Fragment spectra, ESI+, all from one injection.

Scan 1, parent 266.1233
strong (>30%): 248.1127 [C10H18NO6+] 230.1027 [C10H16NO5+] 136.0616 128.0704 [C6H10NO2+] 98.0598 [C5H8NO+]
medium (5-30%): 194.0811 [C10H12NO3+] 182.0807 [C9H12NO3+] 116.0704 [C5H10NO2+] 97.0284 [C5H5O2+] 87.0442 [C4H7O2+]
Interpretation: C10H20NO7+; most likely C10H19NO7 as [M+H]+. No structure assigned. Elutes at 0.2 min.
Chance of each structure for C10H19NO7 [M+H]+: 1-[(3-carboxypropyl)amino]-1-deoxy-fructofuranose, O=C(O)CCCNCC1(O)OC(CO)C(O)C1O, p=19%; O=C(O)CCCNCC1(O)OCC(O)C(O)C1O, p=7%; O=CC(NCCCC(=O)O)C(O)C(O)C(O)CO (in silico), p=4%; O=C(O)CCCNC1C(O)OC(CO)C(O)C1O, p=4%; other, p=66%

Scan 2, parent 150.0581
strong (>30%): 135.0294 133.0319 [C5H9O2S+] 110.0350 87.0263 [C4H7S+] 84.0443 [C4H6NO+] 74.0231 [C2H4NO2+] 61.0117
medium (5-30%): 104.0525 [C4H10NS+] 102.0552 [C4H8NO2+] 72.0027
Interpretation: The ion is C5H12NO2S+. Class: Carboxylic acids and derivatives. Elutes at 0.3 min.

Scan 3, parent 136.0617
strong (>30%): 136.0616 [precursor] 119.0348 [C5H3N4+]
medium (5-30%): 110.0351 109.0508 [C4H5N4+] 94.0404 [C4H4N3+] 92.0235 [C4H2N3+] 91.0541
weak (<5%): 120.0371 107.0474
Interpretation: C5H5N5, seen as [M+H]+. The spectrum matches Adenine, Nc1ncnc2[nH]cnc12 (MSI level 2). Compound class: Imidazopyrimidines. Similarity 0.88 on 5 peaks. Elutes at 0.3 min.

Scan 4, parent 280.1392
strong (>30%): 244.1177 [C11H18NO5+] 216.1228 [C10H18NO4+] 198.1124 [C10H16NO3+] 152.0314 150.0579 133.0313 104.0526
medium (5-30%): 262.1284 [C11H20NO6+] 140.0014 102.0548 [C4H8NO2+]
Interpretation: C11H22NO7+; most likely C11H21NO7 as [M+H]+. No structure assigned. Class: Carboxylic acids and derivatives. Elutes at 0.3 min.
Chance of each structure for C11H21NO7 [M+H]+: CC(C)C(NCC(=O)C(O)C(O)C(O)CO)C(=O)O, p=8%; N-(1-Deoxy-1-fructosyl)valine, CC(C)C(NCC1(O)OC(CO)C(O)C1O)C(=O)O, p=8%; N-(1-deoxy-fructopyranos-1-yl)-valine betaine, CC(C)C(NCC1(O)OCC(O)C(O)C1O)C(=O)O, p=6%; CC(C)C(NC(C=O)C(O)C(O)C(O)CO)C(=O)O, p=5%; other, p=73%

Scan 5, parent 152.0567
strong (>30%): 135.0294 [C5H3N4O+] 110.0341 [C4H4N3O+]
medium (5-30%): 152.0549 [precursor] 136.0327 109.0517 107.0353 [C4H3N4+] 98.9744
weak (<5%): 72.9370
Interpretation: The ion is C5H6N5O+. Elutes at 0.4 min.

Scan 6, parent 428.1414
strong (>30%): 296.0992 [C11H14N5O5+] 152.0563 [C5H6N5O+]
medium (5-30%): 298.1132 297.1013 278.0871 245.1000 218.0700 [C14H8N3+] 188.0584 153.0595 136.0608
Interpretation: C16H22N5O9+; most likely C16H21N5O9 as [M+H]+. No structure assigned. Class: Purine nucleosides. Elutes at 0.5 min.
Chance of each structure for C16H21N5O9 [M+H]+: O=C1OC(CO)C(O)CC1Nc1nc2c(ncn2C2OC(CO)C(O)C2O)c(=O)[nH]1, p=18%; other, p=82%

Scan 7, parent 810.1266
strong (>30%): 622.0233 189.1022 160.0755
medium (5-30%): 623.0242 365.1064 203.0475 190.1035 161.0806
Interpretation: Unassigned. Elutes at 0.5 min.

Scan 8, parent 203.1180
strong (>30%): 186.0914 [C12H12NO+] 174.0910 [C11H12NO+] 171.0687 159.0679 [C10H9NO+•]
medium (5-30%): 187.0938 184.0770 170.0617 160.0750 [C10H10NO+] 156.1366 141.0698 [C11H9+]
Interpretation: C12H15N2O+; most likely C12H14N2O as [M+H]+. No structure assigned. Elutes at 0.7 min.
Chance of each structure for C12H14N2O [M+H]+: 1-methyl-2,3,4,9-tetrahydro-1H-pyrido[3,4-b]indol-6-ol, CC1NCCc2c1[nH]c1ccc(O)cc21, p=24%; Tetrahydroharmol, CC1NCCc2c1[nH]c1cc(O)ccc21, p=13%; 1,2,3,4,5,6-hexahydroazepino[4,5-b]indol-10-ol, Oc1cccc2[nH]c3c(c12)CCNCC3, p=3%; other, p=60%

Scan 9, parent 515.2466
strong (>30%): 302.1341 [C12H20N3O6+] 186.1243
medium (5-30%): 303.1360 205.0812 [C7H13N2O5+] 169.0980 155.0812 [C7H11N2O2+] 141.1027 [C7H13N2O+] 127.0864 [C6H11N2O+]
weak (<5%): 70.0658 [C4H8N+]
Interpretation: C21H35N6O9+; most likely C21H34N6O9 as [M+H]+. No structure assigned. Class: Carboxylic acids and derivatives. Elutes at 1.6 min.
Chance of each structure for C21H34N6O9 [M+H]+: CC(C)C(NC(=O)C(N)CC(N)=O)C(=O)N1CCCC1C(=O)NCC(=O)NC(CCC(=O)O)C(=O)O (in silico), p=21%; other, p=79%

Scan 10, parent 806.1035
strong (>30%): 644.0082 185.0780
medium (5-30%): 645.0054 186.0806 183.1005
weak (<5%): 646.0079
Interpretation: Not annotated. Elutes at 2.1 min.

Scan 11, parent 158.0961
strong (>30%): 143.0727 [C10H9N+•]
medium (5-30%): 158.0956 [precursor] 156.0797 144.0756 142.0658 [C10H8N+] 130.0649 [C9H8N+] 117.0568 [C8H7N+•] 115.0536 [C9H7+]
weak (<5%): 129.0705 [C10H9+]
Interpretation: The ion is C11H12N+. May be an in-source fragment. Elutes at 2.8 min.

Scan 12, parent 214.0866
strong (>30%): 168.0803 [C12H10N+] 167.0720 [C12H9N+•] 154.0635
medium (5-30%): 178.9974 169.0860 144.0810 [C10H10N+] 123.0429 [C7H7O2+] 84.9611
weak (<5%): 128.0489 [C9H6N+]
Interpretation: C13H12NO2+; most likely C13H11NO2 as [M+H]+. No structure assigned. Elutes at 2.8 min.
Chance of each structure for C13H11NO2 [M+H]+: 5-(1H-indol-3-yl)penta-2,4-dienoic acid, O=C(O)C=CC=Cc1c[nH]c2ccccc12, p=7%; 2-(3H-pyrrolo[1,2-a]indol-3-yl)acetic acid, O=C(O)CC1C=Cn2c1cc1ccccc12, p=5%; other, p=88%

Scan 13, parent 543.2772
strong (>30%): 373.1725 [C17H27NO8+•] 259.0929 258.1076 [C10H16N3O5+] 226.1185 [C10H16N3O3+]
medium (5-30%): 374.1722 356.1445 [C15H22N3O7+] 276.1191 [C10H18N3O6+] 241.0830 [C11H9N6O+] 198.1227 [C9H16N3O2+] 115.0866 [C5H11N2O+]
Interpretation: C23H39N6O9+; most likely C23H38N6O9 as [M+H]+. No structure assigned. Elutes at 3.1 min.
Chance of each structure for C23H38N6O9 [M+H]+: CCC(C)C(NC(=O)CN)C(=O)N1CCCC1C(=O)NC(CCC(N)=O)C(=O)NC(CCC(=O)O)C(=O)O (in silico), p=12%; CC(C)CC(NC(=O)CN)C(=O)N1CCCC1C(=O)NC(CCC(N)=O)C(=O)NC(CCC(=O)O)C(=O)O (in silico), p=9%; other, p=79%

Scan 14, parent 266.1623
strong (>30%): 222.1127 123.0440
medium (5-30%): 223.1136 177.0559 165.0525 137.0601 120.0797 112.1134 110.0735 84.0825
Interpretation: Unknown. Elutes at 3.1 min.

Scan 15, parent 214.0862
strong (>30%): 170.0960 [C12H12N+] 168.0802 [C12H10N+] 167.0725 [C12H9N+•]
medium (5-30%): 169.0844 156.0786 155.0732 154.0661 153.0571 130.0634 84.9597
Interpretation: C13H12NO2+; most likely C13H11NO2 as [M+H]+. No structure assigned. Elutes at 3.2 min.
Chance of each structure for C13H11NO2 [M+H]+: 5-(1H-indol-3-yl)penta-2,4-dienoic acid, O=C(O)C=CC=Cc1c[nH]c2ccccc12, p=7%; 2-(3H-pyrrolo[1,2-a]indol-3-yl)acetic acid, O=C(O)CC1C=Cn2c1cc1ccccc12, p=5%; other, p=88%

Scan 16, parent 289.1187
strong (>30%): 170.0962 [C12H12N+]
medium (5-30%): 272.0914 [C15H14NO4+] 226.0861 [C14H12NO2+] 216.1023 [C13H14NO2+] 210.0920 182.0958 [C13H12N+] 180.0801 [C13H10N+] 171.0994 168.0804 [C12H10N+] 156.0800 [C11H10N+]
Interpretation: C15H17N2O4+; most likely C15H16N2O4 as [M+H]+. No structure assigned. Elutes at 3.2 min.
Chance of each structure for C15H16N2O4 [M+H]+: O=C(O)CCC1NC(C(=O)O)Cc2c1[nH]c1ccccc21, p=49%; O=C(O)CCC1(C(=O)O)NCCc2c1[nH]c1ccccc21, p=9%; other, p=42%

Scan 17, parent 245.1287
strong (>30%): 182.0963 [C13H12N+] 172.1113 [C12H14N+] 168.0800 [C12H10N+] 167.0729 [C12H9N+•] 103.0535 [C8H7+]
medium (5-30%): 169.0863 157.0875 [C11H11N+•] 144.0802 [C10H10N+] 96.0448 [C5H6NO+] 86.0964 [C5H12N+]
Interpretation: C14H17N2O2+; most likely C14H16N2O2 as [M+H]+. No structure assigned. Elutes at 3.2 min.
Chance of each structure for C14H16N2O2 [M+H]+: CC1(C)NC(C(=O)O)Cc2c1[nH]c1ccccc21, p=36%; CCC1NC(C(=O)O)Cc2c1[nH]c1ccccc21, p=18%; other, p=46%

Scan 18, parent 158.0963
strong (>30%): 143.0727 [C10H9N+•]
medium (5-30%): 158.0952 [precursor] 144.0761 142.0657 [C10H8N+] 130.0659 117.0596 115.0530 [C9H7+]
weak (<5%): 156.0791 116.0630
Interpretation: The ion is C11H12N+. May be an in-source fragment. Elutes at 3.4 min.

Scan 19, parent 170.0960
strong (>30%): 168.0767 155.0719 [C11H9N+•] 154.0642 [C11H8N+] 142.0622 130.0650 [C9H8N+] 128.0581 115.0535 [C9H7+]
medium (5-30%): 79.0537 [C6H7+]
Interpretation: The ion is C12H12N+. Elutes at 3.4 min.

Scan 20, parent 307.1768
strong (>30%): 177.0546 [C10H9O3+ feruloyl acylium] 145.0281 [C9H5O2+]
medium (5-30%): 307.1767 [precursor] 178.0578
weak (<5%): 248.1288 149.0589 [C9H9O2+ (piece *C=Cc1ccc(O)c(OC)c1)] 117.0337 [C8H5O+]
Interpretation: [M+H]+ of Feruloyl agmatine (C15H22N4O3); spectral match. COc1cc(C=CC(=O)NCCCCN=C(N)N)ccc1O. Elutes at 3.4 min.

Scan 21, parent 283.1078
strong (>30%): 283.1079 [precursor]
medium (5-30%): 237.1008 224.0938 [C14H12N2O+•] 160.0752 [C10H10NO+] 150.0551 [C8H8NO2+]
weak (<5%): 268.0858 251.0826 225.1028 [C14H13N2O+] 223.0859 [C14H11N2O+] 124.0388 [C6H6NO2+]
Interpretation: The ion is C16H15N2O3+. Elutes at 3.5 min.

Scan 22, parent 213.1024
strong (>30%): 195.0914 [C13H11N2+]
medium (5-30%): 196.0940 167.0628 115.0542 [C9H7+] 84.9597
Interpretation: C13H13N2O+; most likely C13H12N2O as [M+H]+. No structure assigned. Elutes at 3.7 min.
Chance of each structure for C13H12N2O [M+H]+: Cordysinin C, CC(O)c1nccc2c1[nH]c1ccccc12, p=24%; 2-(9H-beta-Carbolin-1-yl)ethanol, OCCc1nccc2c1[nH]c1ccccc12, p=17%; 2-(1H-perimidin-2-yl)ethanol, OCCC1=Nc2cccc3cccc(c23)N1, p=6%; 1-(1H-perimidin-2-yl)ethanol, CC(O)C1=Nc2cccc3cccc(c23)N1, p=5%; other, p=48%

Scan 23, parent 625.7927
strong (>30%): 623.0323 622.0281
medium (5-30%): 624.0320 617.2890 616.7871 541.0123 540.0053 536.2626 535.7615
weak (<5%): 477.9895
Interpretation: No annotation. Elutes at 3.7 min.

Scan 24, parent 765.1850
strong (>30%): 765.1852 [precursor] 463.1429
medium (5-30%): 464.1472
weak (<5%): 331.0995 [C12H20NaO9+]
Interpretation: quercetin 3-(2G-xylosylrutinoside), CC1OC(OCC2OC(Oc3c(-c4ccc(O)c(O)c4)oc4cc(O)cc(O)c4c3=O)C(OC3OCC(O)C(O)C3O)C(O)C2O)C(O)C(O)C1O or a close isomer (C32H38O20, [M+Na]+). Class: Flavonoids. Elutes at 3.8 min.
Chance of each structure for C32H38O20 [M+Na]+: quercetin 3-(2G-xylosylrutinoside), CC1OC(OCC2OC(Oc3c(-c4ccc(O)c(O)c4)oc4cc(O)cc(O)c4c3=O)C(OC3OCC(O)C(O)C3O)C(O)C2O)C(O)C(O)C1O, p=8%; CC1OC(OCC2OC(Oc3c(-c4ccc(O)c(O)c4)oc4cc(O)cc(O)c4c3=O)C(OC3OCC(O)(CO)C3O)C(O)C2O)C(O)C(O)C1O, p=7%; Helicianeoide B, CC1OC(Oc2c(-c3ccc(O)c(O)c3)oc3cc(O)cc(O)c3c2=O)C(OC2OC(COC3OCC(O)C(O)C3O)C(O)C(O)C2O)C(O)C1O, p=4%; CC1OC(OCC2OC(Oc3c(-c4ccc(O)c(O)c4)oc4cc(O)cc(O)c4c3=O)C(O)C(OC3OCC(O)C(O)C3O)C2O)C(O)C(O)C1O, p=3%; other, p=78%

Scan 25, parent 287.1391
strong (>30%): 269.1285 [C16H17N2O2+] 225.1027 [C14H13N2O+]
medium (5-30%): 270.1319 267.1123 251.1170 [C16H15N2O+] 226.1062 223.0863 [C14H11N2O+] 213.1007 169.0753 [C11H9N2+] 144.0797 [C10H10N+]
Interpretation: C16H19N2O3+; most likely C16H18N2O3 as [M+H]+. No structure assigned. Elutes at 3.8 min.

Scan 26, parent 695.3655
strong (>30%): 695.3652 [precursor] 222.1126 [C12H16NO3+]
medium (5-30%): 293.1861 [C16H25N2O3+] 223.1157
weak (<5%): 531.3195 [C33H43N2O4+] 457.2330 [C25H33N2O6+] 294.1891 221.1292 157.0236 [C5H5N2O4+]
Interpretation: C37H51N4O9+; most likely C37H50N4O9 as [M+H]+. No structure assigned. Class: Phenols. Elutes at 3.9 min.
Chance of each structure for C37H50N4O9 [M+H]+: NCCCN(CCCCN(CCCNC(=O)CCc1ccc(O)c(O)c1)C(=O)CCc1ccc(O)c(O)c1)C(=O)CCc1ccc(O)c(O)c1, p=19%; O=C(CCc1ccc(O)c(O)c1)NCCCNCCCCN(CCCNC(=O)CCc1ccc(O)c(O)c1)C(=O)CCc1ccc(O)c(O)c1 (in silico), p=19%; other, p=62%

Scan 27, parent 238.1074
strong (>30%): 120.0806 [C8H10N+]
medium (5-30%): 205.0369 187.0274 169.0176 151.0064 121.0839 105.0012 103.0540 [C8H7+]
Interpretation: C12H16NO4+; most likely C12H15NO4 as [M+H]+. No structure assigned. Class: Carboxylic acids and derivatives. Elutes at 3.9 min.
Chance of each structure for C12H15NO4 [M+H]+: N-lactoyl-phenylalanine, CC(O)C(=O)NC(Cc1ccccc1)C(=O)O, p=8%; 2-[(2S)-2-amino-3-phenylpropanoyl]oxypropanoic acid, CC(OC(=O)C(N)Cc1ccccc1)C(=O)O, p=4%; other, p=88%

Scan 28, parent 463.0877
strong (>30%): 287.0549 [C15H11O6+]
medium (5-30%): 303.0499 [C15H11O7+] 288.0591
Interpretation: The ion is C21H19O12+. Class: Flavonoids. Elutes at 4.0 min.
Chance of each structure: O=C(O)C1OC(Oc2cc3c(O)cc(O)cc3[o+]c2-c2ccc(O)c(O)c2)C(O)C(O)C1O as [M]+, p=10%; O=C(O)C1OC(Oc2cc(O)c3cc(O)c(-c4ccc(O)c(O)c4)[o+]c3c2)C(O)C(O)C1O as [M]+, p=5%; Luteolin 7-glucuronide, O=C(O)C1OC(Oc2cc(O)c3c(=O)cc(-c4ccc(O)c(O)c4)oc3c2)C(O)C(O)C1O as [M+H]+, p=4%; other, p=81%

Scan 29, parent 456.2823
strong (>30%): 200.1395 [C9H18N3O2+]
medium (5-30%): 282.1826 [C16H26O4+•] 229.1518 228.1337 [C10H18N3O3+] 201.1428 183.1125 [C9H15N2O2+] 155.1185 [C8H15N2O+] 141.1017 [C7H13N2O+] 116.0704 [C5H10NO2+] 86.0966 [C5H12N+]
Interpretation: C21H38N5O6+; most likely C21H37N5O6 as [M+H]+. No structure assigned. Elutes at 4.0 min.
Chance of each structure for C21H37N5O6 [M+H]+: CC(C)CC(NC(=O)C(N)CC(N)=O)C(=O)NC(CC(C)C)C(=O)N1CCCC1C(=O)O (in silico), p=5%; CCC(C)C(NC(=O)C(N)CC(N)=O)C(=O)NC(CC(C)C)C(=O)N1CCCC1C(=O)O (in silico), p=4%; CCC(C)C(NC(=O)C(CC(C)C)NC(=O)C(N)CC(N)=O)C(=O)N1CCCC1C(=O)O (in silico), p=3%; other, p=88%

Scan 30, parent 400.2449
strong (>30%): 238.1918 [C13H24N3O+] 112.0863 [C5H10N3+]
medium (5-30%): 239.1954 220.1819 [C15H24O+•] 129.1009 120.0811 [C8H10N+] 96.0624 95.0605 [C5H7N2+]
weak (<5%): 207.1114 115.9595
Interpretation: C19H34N3O6+; most likely C19H33N3O6 as [M+H]+. No structure assigned. Elutes at 4.1 min.
Chance of each structure for C19H33N3O6 [M+H]+: CCCCCCCC(=O)NCCc1cncn1C1OC(CO)C(O)C(O)C1O (in silico), p=18%; other, p=82%

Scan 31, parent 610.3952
strong (>30%): 610.3949 [precursor] 593.3890 592.3843 [C33H54NO8+]
medium (5-30%): 594.3889 545.3478 [C32H49O7+] 435.2744 [C25H39O6+] 255.2109 [C19H27+]
weak (<5%): 161.1319 [C12H17+]
Interpretation: C33H56NO9+; most likely C33H55NO9 as [M+H]+. No structure assigned. Class: Steroids and steroid derivatives. Elutes at 4.2 min.
Chance of each structure for C33H55NO9 [M+H]+: CC1C2C(CC3C4CCC5CC(OC6OC(CO)C(O)C(O)C6O)CCC5(C)C4CCC32C)OC12NCC(CO)CC2O (in silico), p=18%; other, p=82%

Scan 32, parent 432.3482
strong (>30%): 432.3473 [precursor] 414.3373 [C27H44NO2+]
medium (5-30%): 415.3391 396.3246 [C27H42NO+] 162.1271 [C11H16N+] 140.1069 [C8H14NO+]
weak (<5%): 397.3303 163.1295 138.1308 133.1003 [C10H13+]
Interpretation: The ion is C27H46NO3+. Class: Steroids and steroid derivatives. Elutes at 4.3 min.

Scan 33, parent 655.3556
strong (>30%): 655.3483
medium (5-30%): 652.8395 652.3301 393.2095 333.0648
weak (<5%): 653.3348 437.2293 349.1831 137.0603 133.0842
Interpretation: Unknown. Elutes at 4.5 min.

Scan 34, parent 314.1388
strong (>30%): 177.0543 [C10H9O3+ feruloyl acylium] 145.0281 [C9H5O2+] 121.0640 [C8H9O+ (piece *CCc1ccc(O)cc1)]
medium (5-30%): 178.0587 149.0600 [C9H9O2+ (piece *C=Cc1ccc(O)c(OC)c1)] 146.0305 117.0336 [C8H5O+] 103.0534 [C8H7+] 93.0694 [C7H9+] 91.0540 [C7H7+ benzyl/tropylium]
Interpretation: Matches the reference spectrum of feruloyltyramine. Formula C18H19NO4, ion [M+H]+, structure c1(C=CC(=O)NCCc2ccc(O)cc2)ccc(O)c(OC)c1. Elutes at 4.6 min.

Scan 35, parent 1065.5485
strong (>30%): 1065.5487 [precursor] 417.3364 [C27H45O3+] 273.2215 [C19H29O+] 255.2109 [C19H27+] 163.0600 [C6H11O5+] 145.0492 [C6H9O4+]
medium (5-30%): 903.4961 [C45H75O18+] 435.2747 [C25H39O6+] 325.1130 [C12H21O10+] 274.2251
Interpretation: The ion is C51H85O23+. Class: Steroids and steroid derivatives. Elutes at 4.6 min.

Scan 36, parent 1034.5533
strong (>30%): 1034.5531 [precursor]
medium (5-30%): 416.3527 [C27H46NO2+]
weak (<5%): 578.4057 [C33H56NO7+] 417.3546 399.3439 398.3427 273.2237 255.2123 163.0599 [C6H11O5+] 145.0491 [C6H9O4+]
Interpretation: Formula C50H83NO21, ion [M+H]+. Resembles Tomatine (CC1CCC2(NC1)OC1CC3C4CCC5CC(OC6OC(CO)C(OC7OC(CO)C(O)C(OC8OCC(O)C(O)C8O)C7OC7OC(CO)C(O)C(O)C7O)C(O)C6O)CCC5(C)C4CCC3(C)C1C2C) but not peak for peak; possibly an isomer. Elutes at 4.7 min.

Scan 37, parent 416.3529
strong (>30%): 416.3535 [precursor]
medium (5-30%): 399.3407 398.3433 273.2212 [C19H29O+] 255.2111 [C19H27+] 161.1324 [C12H17+]
weak (<5%): 256.2137 173.1324 [C13H17+] 162.1350 159.1170 [C12H15+]
Interpretation: The ion is C27H46NO2+. May be an in-source fragment. Elutes at 4.7 min.

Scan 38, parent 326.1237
strong (>30%): 126.0913 [C7H12NO+]
medium (5-30%): 280.1183 [C14H18NO5+] 248.0921 [C13H14NO4+] 206.0830 194.0810 [C10H12NO3+] 172.0967 [C8H14NO3+] 164.0683 127.0936 123.0439 [C7H7O2+] 95.0490 [C6H7O+]
Interpretation: The ion is C15H20NO7+. Elutes at 4.7 min.

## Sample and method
Source given for the study: food metagenome
MS platform: maXis
Preparation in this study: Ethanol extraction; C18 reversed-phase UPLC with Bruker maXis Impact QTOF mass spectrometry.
Method: C18 RP-UPLC, Bruker maXis Impact QTOF
Extract: ethanol
Material: food
Title: ONR - Human Diet - QTOF
